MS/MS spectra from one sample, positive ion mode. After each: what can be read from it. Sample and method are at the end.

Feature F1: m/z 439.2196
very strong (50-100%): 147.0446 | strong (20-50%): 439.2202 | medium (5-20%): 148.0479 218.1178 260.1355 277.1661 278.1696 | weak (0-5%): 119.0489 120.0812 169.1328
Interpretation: C20H31N4O7+; most likely C20H30N4O7 as [M+H]+. No structure assigned. tR 68 s.
Ranked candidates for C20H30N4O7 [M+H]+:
  0.20 N=C(N)NCCCCNC(=O)C=Cc1ccc(OC2OC(CO)C(O)C(O)C2O)cc1 (in silico)
  0.80 something else
Peak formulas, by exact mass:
  119.0489 C8H7O+
  120.0812 C8H10N+
  147.0446 C9H7O2+
  218.1178 C13H16NO2+
  439.2202 C20H31N4O7+ precursor

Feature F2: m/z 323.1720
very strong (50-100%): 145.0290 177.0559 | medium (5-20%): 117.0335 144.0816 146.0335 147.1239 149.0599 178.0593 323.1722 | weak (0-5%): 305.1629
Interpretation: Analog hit: Feruloyl agmatine | COc1cc(C=CC(=O)NCCCCN=C(N)N)ccc1O | [M+H]+ | delta +15.9949 | +O. That gives C15H22N4O4 ([M+H]+). The link is tentative. tR 74 s.
Peak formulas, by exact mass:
  117.0335 C8H5O+
  145.0290 C9H5O2+
  147.1239 C5H15N4O+
  149.0599 C9H9O2+
  177.0559 C10H9O3+
  323.1722 C15H23N4O4+ precursor

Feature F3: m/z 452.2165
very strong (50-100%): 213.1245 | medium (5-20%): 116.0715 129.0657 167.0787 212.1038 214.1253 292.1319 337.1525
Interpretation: C20H30N5O7+; most likely C20H29N5O7 as [M+H]+. No structure assigned. tR 87 s.
Ranked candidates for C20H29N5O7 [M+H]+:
  0.21 NC(=O)CCC(NC(=O)C1CCC(=O)N1)C(=O)N1CCCC1C(=O)N1CCCC1C(=O)O (in silico)
  0.79 something else
Peak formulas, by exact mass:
  116.0715 C5H10NO2+
  129.0657 C5H9N2O2+
  212.1038 C9H14N3O3+
  213.1245 C10H17N2O3+
  337.1525 C15H21N4O5+

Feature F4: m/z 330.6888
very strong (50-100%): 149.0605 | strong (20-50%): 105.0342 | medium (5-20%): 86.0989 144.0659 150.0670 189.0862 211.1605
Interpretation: No annotation. tR 91 s.

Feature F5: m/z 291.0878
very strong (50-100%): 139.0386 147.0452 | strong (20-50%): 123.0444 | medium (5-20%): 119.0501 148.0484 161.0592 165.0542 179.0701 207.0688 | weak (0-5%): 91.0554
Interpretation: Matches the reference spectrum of epicatechin. Formula C15H14O6, ion [M+H]+, structure C1(O)Cc2c(O)cc(O)cc2OC1c1ccc(O)c(O)c1. Ambiguous: 3`,4,4`,5,7-Pentahydroxyflavan (Oc1cc(O)c2c(c1)OC(c1ccc(O)c(O)c1)CC2O) fits too. tR 105 s.
Peak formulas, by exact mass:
  119.0501 C8H7O+
  123.0444 C7H7O2+
  147.0452 C9H7O2+

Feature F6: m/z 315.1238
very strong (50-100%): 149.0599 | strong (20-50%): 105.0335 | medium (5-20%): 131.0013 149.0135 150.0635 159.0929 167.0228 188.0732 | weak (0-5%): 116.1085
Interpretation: [M+H]+ of C18H18O5: Diethylene glycol dibenzoate, O=C(OCCOCCOC(=O)c1ccccc1)c1ccccc1, or an isomer much like it. tR 112 s.
Ranked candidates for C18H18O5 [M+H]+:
  0.41 Diethylene glycol dibenzoate, O=C(OCCOCCOC(=O)c1ccccc1)c1ccccc1
  0.59 something else
Peak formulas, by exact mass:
  105.0335 C7H5O+
  149.0599 C9H9O2+

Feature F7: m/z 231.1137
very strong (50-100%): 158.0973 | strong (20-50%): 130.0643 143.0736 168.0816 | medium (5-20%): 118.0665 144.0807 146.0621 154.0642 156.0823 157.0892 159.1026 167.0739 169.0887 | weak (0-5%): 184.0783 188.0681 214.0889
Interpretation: Neutral formula C13H14N2O2 ([M+H]+); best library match Tetrahydroharman-3-carboxylic acid, SMILES CC1NC(C(=O)O)Cc2c1[nH]c1ccccc21. tR 114 s.
Peak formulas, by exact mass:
  118.0665 C8H8N+
  143.0736 C10H9N+•
  144.0807 C10H10N+ loss of C3H5NO2
  156.0823 C11H10N+ loss of C2H5NO2
  158.0973 C11H12N+ loss of C2H3NO2
  168.0816 C12H10N+ loss of CH5NO2

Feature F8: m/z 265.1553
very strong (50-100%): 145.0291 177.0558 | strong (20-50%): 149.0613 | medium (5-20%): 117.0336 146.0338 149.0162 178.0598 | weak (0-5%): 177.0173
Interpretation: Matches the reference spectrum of Feruloylputrescine. Formula C14H20N2O3, ion [M+H]+, structure COc1cc(C=CC(=O)NCCCCN)ccc1O. tR 120 s.
Peak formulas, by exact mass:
  117.0336 C8H5O+
  145.0291 C9H5O2+
  149.0613 C9H9O2+
  177.0558 C10H9O3+ feruloyl acylium

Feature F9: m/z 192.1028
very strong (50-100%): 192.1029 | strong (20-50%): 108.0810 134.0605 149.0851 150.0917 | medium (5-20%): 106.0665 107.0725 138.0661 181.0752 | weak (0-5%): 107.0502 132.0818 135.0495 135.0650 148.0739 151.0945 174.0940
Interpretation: Ion formula C11H14NO2+; adduct and structure open. tR 166 s.
Peak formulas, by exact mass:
  106.0665 C7H8N+ loss of C4H6O2
  107.0502 C7H7O+ loss of C4H7NO
  107.0725 C7H9N+•
  108.0810 C7H10N+ loss of C4H4O2
  132.0818 C9H10N+ loss of C2H4O2
  134.0605 C8H8NO+ loss of C3H6O
  149.0851 C9H11NO+•
  150.0917 C9H12NO+ loss of C2H2O
  192.1029 C11H14NO2+ precursor

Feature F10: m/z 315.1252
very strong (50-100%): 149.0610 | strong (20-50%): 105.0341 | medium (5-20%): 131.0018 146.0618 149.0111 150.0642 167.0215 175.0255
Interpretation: [M+H]+ of C18H18O5: Diethylene glycol dibenzoate, O=C(OCCOCCOC(=O)c1ccccc1)c1ccccc1, or an isomer much like it. tR 167 s.
Ranked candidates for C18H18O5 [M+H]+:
  0.41 Diethylene glycol dibenzoate, O=C(OCCOCCOC(=O)c1ccccc1)c1ccccc1
  0.59 something else
Peak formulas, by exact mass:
  105.0341 C7H5O+
  149.0610 C9H9O2+

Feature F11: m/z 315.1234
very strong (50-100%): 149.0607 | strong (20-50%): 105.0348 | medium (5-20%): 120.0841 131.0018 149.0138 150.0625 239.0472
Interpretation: [M+H]+ of C18H18O5: Diethylene glycol dibenzoate, O=C(OCCOCCOC(=O)c1ccccc1)c1ccccc1, or an isomer much like it. tR 175 s.
Ranked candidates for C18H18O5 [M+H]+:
  0.41 Diethylene glycol dibenzoate, O=C(OCCOCCOC(=O)c1ccccc1)c1ccccc1
  0.59 something else
Peak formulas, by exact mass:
  105.0348 C7H5O+
  149.0607 C9H9O2+

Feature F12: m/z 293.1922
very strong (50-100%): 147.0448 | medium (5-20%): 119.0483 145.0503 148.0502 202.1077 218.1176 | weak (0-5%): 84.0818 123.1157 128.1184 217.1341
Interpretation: Unknown. tR 191 s.

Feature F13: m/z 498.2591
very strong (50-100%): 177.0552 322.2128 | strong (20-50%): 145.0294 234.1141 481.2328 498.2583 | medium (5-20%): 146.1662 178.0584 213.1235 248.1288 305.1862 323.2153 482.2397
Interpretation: Ion formula C27H36N3O6+; adduct and structure open. tR 235 s.
Peak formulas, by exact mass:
  145.0294 C9H5O2+
  146.1662 C7H20N3+
  177.0552 C10H9O3+
  213.1235 C10H17N2O3+
  234.1141 C13H16NO3+
  248.1288 C14H18NO3+
  305.1862 C17H25N2O3+
  322.2128 C17H28N3O3+
  498.2583 C27H36N3O6+ precursor

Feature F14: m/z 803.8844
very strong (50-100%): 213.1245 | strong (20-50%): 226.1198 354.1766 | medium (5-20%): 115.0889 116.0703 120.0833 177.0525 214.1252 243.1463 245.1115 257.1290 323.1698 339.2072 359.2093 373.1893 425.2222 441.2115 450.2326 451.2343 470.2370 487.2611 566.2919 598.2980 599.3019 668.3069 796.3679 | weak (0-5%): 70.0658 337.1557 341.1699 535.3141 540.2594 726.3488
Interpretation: Not annotated. tR 252 s.

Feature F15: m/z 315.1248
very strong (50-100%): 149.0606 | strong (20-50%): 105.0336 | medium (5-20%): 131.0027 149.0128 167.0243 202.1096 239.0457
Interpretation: [M+H]+ of C18H18O5: Diethylene glycol dibenzoate, O=C(OCCOCCOC(=O)c1ccccc1)c1ccccc1, or an isomer much like it. tR 276 s.
Ranked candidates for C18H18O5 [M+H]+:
  0.41 Diethylene glycol dibenzoate, O=C(OCCOCCOC(=O)c1ccccc1)c1ccccc1
  0.59 something else
Peak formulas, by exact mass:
  105.0336 C7H5O+
  149.0606 C9H9O2+

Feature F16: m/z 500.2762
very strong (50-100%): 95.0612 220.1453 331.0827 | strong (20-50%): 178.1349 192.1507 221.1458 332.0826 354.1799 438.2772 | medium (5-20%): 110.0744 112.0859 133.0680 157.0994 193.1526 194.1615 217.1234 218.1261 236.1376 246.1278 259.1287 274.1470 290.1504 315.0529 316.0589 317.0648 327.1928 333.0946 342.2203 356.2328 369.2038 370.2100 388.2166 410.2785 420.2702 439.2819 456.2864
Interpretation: No confident match or formula. tR 308 s.

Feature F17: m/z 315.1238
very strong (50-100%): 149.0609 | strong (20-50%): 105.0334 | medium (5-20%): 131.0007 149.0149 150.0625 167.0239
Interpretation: [M+H]+ of C18H18O5: Diethylene glycol dibenzoate, O=C(OCCOCCOC(=O)c1ccccc1)c1ccccc1, or an isomer much like it. tR 358 s.
Ranked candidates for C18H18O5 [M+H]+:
  0.41 Diethylene glycol dibenzoate, O=C(OCCOCCOC(=O)c1ccccc1)c1ccccc1
  0.59 something else
Peak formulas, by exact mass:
  105.0334 C7H5O+
  149.0609 C9H9O2+

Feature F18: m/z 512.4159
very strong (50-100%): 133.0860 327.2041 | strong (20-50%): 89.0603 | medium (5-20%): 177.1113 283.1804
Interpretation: C26H58NO8+; most likely C26H54O8 as [M+NH4]+. No structure assigned. tR 467 s.
Ranked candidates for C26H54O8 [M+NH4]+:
  0.30 Dodecylheptaglycol, CCCCCCCCCCCCOCCOCCOCCOCCOCCOCCOCCO
  0.05 CCCCCCCCCCC(C)OCCOCCOCCOCCOCCOCCOCCO (in silico)
  0.65 something else
Peak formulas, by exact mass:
  89.0603 C4H9O2+
  133.0860 C6H13O3+
  327.2041 C14H31O8+

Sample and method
Source given for the study: food metagenome
Mass spectrometer: maXis
Run details: extract: ethanol extraction; method: C18 RP-UHPLC, positive mode, Bruker maXis Impact; material: alpirsbacher beer (5.2% alc/vol); beverage category: beer
Data set: GFOP beverage
Keywords: food, beverage
MassIVE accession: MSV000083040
